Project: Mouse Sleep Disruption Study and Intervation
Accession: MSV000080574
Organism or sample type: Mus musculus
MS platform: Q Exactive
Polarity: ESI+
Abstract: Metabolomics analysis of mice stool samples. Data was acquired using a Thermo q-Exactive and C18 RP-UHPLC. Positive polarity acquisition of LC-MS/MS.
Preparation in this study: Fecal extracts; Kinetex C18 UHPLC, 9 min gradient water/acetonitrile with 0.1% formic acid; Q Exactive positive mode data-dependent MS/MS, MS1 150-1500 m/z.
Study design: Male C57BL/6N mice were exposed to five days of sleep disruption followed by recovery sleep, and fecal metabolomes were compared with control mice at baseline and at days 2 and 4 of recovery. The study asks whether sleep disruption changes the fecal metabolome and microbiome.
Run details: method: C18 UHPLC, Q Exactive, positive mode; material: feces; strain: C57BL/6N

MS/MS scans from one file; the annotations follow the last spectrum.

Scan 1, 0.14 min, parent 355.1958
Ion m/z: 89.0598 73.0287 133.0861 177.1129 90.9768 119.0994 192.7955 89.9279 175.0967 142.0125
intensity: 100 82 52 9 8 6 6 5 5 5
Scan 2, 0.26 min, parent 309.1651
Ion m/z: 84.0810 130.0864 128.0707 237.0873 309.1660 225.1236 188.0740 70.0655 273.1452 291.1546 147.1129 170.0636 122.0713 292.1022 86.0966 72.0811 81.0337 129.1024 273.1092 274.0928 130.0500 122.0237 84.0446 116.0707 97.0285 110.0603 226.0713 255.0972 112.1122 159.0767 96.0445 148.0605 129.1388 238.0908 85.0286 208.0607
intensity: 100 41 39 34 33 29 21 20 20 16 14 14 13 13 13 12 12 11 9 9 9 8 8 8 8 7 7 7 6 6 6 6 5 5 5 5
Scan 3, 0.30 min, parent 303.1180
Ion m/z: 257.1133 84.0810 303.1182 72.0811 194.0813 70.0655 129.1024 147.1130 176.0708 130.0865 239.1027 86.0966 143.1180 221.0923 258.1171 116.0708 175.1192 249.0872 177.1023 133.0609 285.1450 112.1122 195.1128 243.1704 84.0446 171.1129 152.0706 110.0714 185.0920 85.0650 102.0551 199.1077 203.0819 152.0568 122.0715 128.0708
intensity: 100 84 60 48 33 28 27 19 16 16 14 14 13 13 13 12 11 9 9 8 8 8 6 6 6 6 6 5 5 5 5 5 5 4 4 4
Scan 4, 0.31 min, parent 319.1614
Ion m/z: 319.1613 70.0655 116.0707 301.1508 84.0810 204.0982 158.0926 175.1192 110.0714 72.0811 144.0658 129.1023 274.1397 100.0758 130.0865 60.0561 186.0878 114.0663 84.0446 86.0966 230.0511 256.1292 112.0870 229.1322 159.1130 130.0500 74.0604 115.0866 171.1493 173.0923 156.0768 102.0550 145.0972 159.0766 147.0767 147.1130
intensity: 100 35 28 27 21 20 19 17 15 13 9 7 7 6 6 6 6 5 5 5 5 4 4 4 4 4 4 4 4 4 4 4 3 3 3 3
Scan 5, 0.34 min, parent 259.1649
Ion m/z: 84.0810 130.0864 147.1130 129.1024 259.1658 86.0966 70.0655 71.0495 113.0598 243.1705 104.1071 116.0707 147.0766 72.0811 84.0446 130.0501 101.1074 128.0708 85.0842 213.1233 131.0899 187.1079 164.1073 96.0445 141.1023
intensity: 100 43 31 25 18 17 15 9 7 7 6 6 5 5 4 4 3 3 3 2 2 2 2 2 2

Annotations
1 (355.1958): Ion C15H31O9+, likely [M+H]+ of C15H30O9; structure open. Likely class: Carboxylic acids and derivatives.
Candidates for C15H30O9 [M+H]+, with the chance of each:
- O=COCCOCCOCCOCCOCCOCCOCCO (in silico) (0.22)
- other (0.78)
Assigned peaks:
- m/z 177.1129 C8H17O4+ loss of C7H14O5
- m/z 175.0967 C8H15O4+ loss of C7H16O5
- m/z 133.0861 C6H13O3+
- m/z 89.0598 C4H9O2+
- m/z 73.0287 C3H5O2+
2 (309.1651): Ion C12H25N2O7+, likely [M+H]+ of C12H24N2O7; structure open. Estimated probability 0.93.
Candidates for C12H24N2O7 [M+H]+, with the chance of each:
- fructosyl-lysine, NC(CCCCNCC(=O)C(O)C(O)C(O)CO)C(=O)O (0.35)
- NC(CCCCNCC1(O)OCC(O)C(O)C1O)C(=O)O (0.08)
- NCCCCC(NCC(=O)C(O)C(O)C(O)CO)C(=O)O (0.05)
- e-Fructoselysine, NC(CCCCNCC1(O)OC(CO)C(O)C1O)C(=O)O (0.05)
- NCCCCC(NCC1(O)OC(CO)C(O)C1O)C(=O)O (0.04)
- other (0.43)
Assigned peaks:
- m/z 309.1660 C12H25N2O7+ (precursor)
- m/z 291.1546 C12H23N2O6+ loss of H2O
- m/z 273.1452 C12H21N2O5+ loss of 2 H2O
- m/z 225.1236 C11H17N2O3+ loss of CH8O4
- m/z 159.0767 C6H11N2O3+ loss of C6H14O4
- m/z 148.0605 C5H10NO4+ loss of C7H15NO3
- m/z 147.1129 C6H15N2O2+ loss of C6H10O5
- m/z 130.0500 C5H8NO3+ loss of C7H17NO4
- m/z 129.1388 C7H17N2+ loss of C5H8O7
- m/z 128.0707 C6H10NO2+ loss of C6H15NO5
- m/z 122.0237 C6H4NO2+ loss of C6H21NO5
- m/z 116.0707 C5H10NO2+ loss of C7H15NO5
- m/z 112.1122 C7H14N+ loss of C5H11NO7
- m/z 110.0603 C6H8NO+ loss of C6H17NO6
- m/z 97.0285 C5H5O2+
- m/z 96.0445 C5H6NO+
- m/z 86.0966 C5H12N+
- m/z 85.0286 C4H5O2+
- m/z 84.0810 C5H10N+
- m/z 84.0446 C4H6NO+
- m/z 81.0337 C5H5O+
- m/z 72.0811 C4H10N+
- m/z 70.0655 C4H8N+
3 (303.1180): Ion C12H19N2O7+, likely [M+H]+ of C12H18N2O7; structure open.
Assigned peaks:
- m/z 303.1182 C12H19N2O7+ (precursor)
- m/z 257.1133 C11H17N2O5+ loss of CH2O2
- m/z 249.0872 C12H13N2O4+ loss of 3 H2O
- m/z 239.1027 C11H15N2O4+ loss of CH2O2 + H2O
- m/z 221.0923 C11H13N2O3+ loss of CH6O4
- m/z 203.0819 C11H11N2O2+ loss of CH8O5
- m/z 199.1077 C9H15N2O3+ loss of C3H4O4
- m/z 195.1128 C10H15N2O2+ loss of C2H4O5
- m/z 194.0813 C10H12NO3+ loss of C2H7NO4
- m/z 185.0920 C8H13N2O3+ loss of C4H6O4
- m/z 177.1023 C10H13N2O+ loss of C2H6O6
- m/z 176.0708 C10H10NO2+ loss of C2H9NO5
- m/z 171.1129 C8H15N2O2+ loss of C4H4O5
- m/z 152.0706 C8H10NO2+ loss of C4H9NO5
- m/z 147.1130 C6H15N2O2+ loss of C6H4O5
- m/z 143.1180 C7H15N2O+ loss of C5H4O6
- m/z 133.0609 C4H9N2O3+ loss of C8H10O4
- m/z 128.0708 C6H10NO2+ loss of C6H9NO5
- m/z 116.0708 C5H10NO2+ loss of C7H9NO5
- m/z 112.1122 C7H14N+ loss of C5H5NO7
- m/z 102.0551 C4H8NO2+
- m/z 86.0966 C5H12N+
- m/z 85.0650 C5H9O+
- m/z 84.0810 C5H10N+
- m/z 84.0446 C4H6NO+
- m/z 72.0811 C4H10N+
- m/z 70.0655 C4H8N+
4 (319.1614): Ion C12H23N4O6+, likely [M+H]+ of C12H22N4O6; structure open.
Assigned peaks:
- m/z 319.1613 C12H23N4O6+ (precursor)
- m/z 301.1508 C12H21N4O5+ loss of H2O
- m/z 274.1397 C11H20N3O5+ loss of CH3NO
- m/z 256.1292 C11H18N3O4+ loss of CH5NO2
- m/z 204.0982 C7H14N3O4+ loss of C5H9NO2
- m/z 186.0878 C7H12N3O3+ loss of C5H11NO3
- m/z 175.1192 C6H15N4O2+ loss of C6H8O4
- m/z 173.0923 C7H13N2O3+ loss of C5H10N2O3
- m/z 171.1493 C9H19N2O+ loss of C3H4N2O5
- m/z 159.1130 C7H15N2O2+ loss of C5H8N2O4
- m/z 159.0766 C6H11N2O3+ loss of C6H12N2O3
- m/z 158.0926 C6H12N3O2+ loss of C6H11NO4
- m/z 156.0768 C6H10N3O2+ loss of C6H13NO4
- m/z 147.1130 C6H15N2O2+ loss of C6H8N2O4
- m/z 147.0767 C5H11N2O3+ loss of C7H12N2O3
- m/z 145.0972 C6H13N2O2+ loss of C6H10N2O4
- m/z 144.0658 C6H10NO3+ loss of C6H13N3O3
- m/z 130.0500 C5H8NO3+ loss of C7H15N3O3
- m/z 116.0707 C5H10NO2+
- m/z 115.0866 C5H11N2O+
- m/z 114.0663 C4H8N3O+
- m/z 112.0870 C5H10N3+
- m/z 110.0714 C5H8N3+
- m/z 102.0550 C4H8NO2+
- m/z 100.0758 C5H10NO+
- m/z 86.0966 C5H12N+
- m/z 84.0810 C5H10N+
- m/z 84.0446 C4H6NO+
- m/z 74.0604 C3H8NO+
- m/z 72.0811 C4H10N+
- m/z 70.0655 C4H8N+
5 (259.1649): Ion C12H23N2O4+, likely [M+H]+ of C12H22N2O4; structure open.
Candidates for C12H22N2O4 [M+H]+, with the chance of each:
- CC(=O)CCCC(=O)NC(CCCCN)C(=O)O (in silico) (0.05)
- CCCC(=O)CC(=O)NC(CCCCN)C(=O)O (in silico) (0.05)
- other (0.90)
Assigned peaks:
- m/z 259.1658 C12H23N2O4+ (precursor)
- m/z 147.1130 C6H15N2O2+ loss of C6H8O2
- m/z 147.0766 C5H11N2O3+ loss of C7H12O
- m/z 130.0501 C5H8NO3+ loss of C7H15NO
- m/z 116.0707 C5H10NO2+ loss of C7H13NO2
- m/z 113.0598 C6H9O2+ loss of C6H14N2O2
- m/z 104.1071 C5H14NO+ loss of C7H9NO3
- m/z 86.0966 C5H12N+ loss of C7H11NO4
- m/z 84.0810 C5H10N+ loss of C7H13NO4
- m/z 84.0446 C4H6NO+ loss of C8H17NO3
- m/z 72.0811 C4H10N+ loss of C8H13NO4
- m/z 71.0495 C4H7O+ loss of C8H16N2O3
- m/z 70.0655 C4H8N+ loss of C8H15NO4
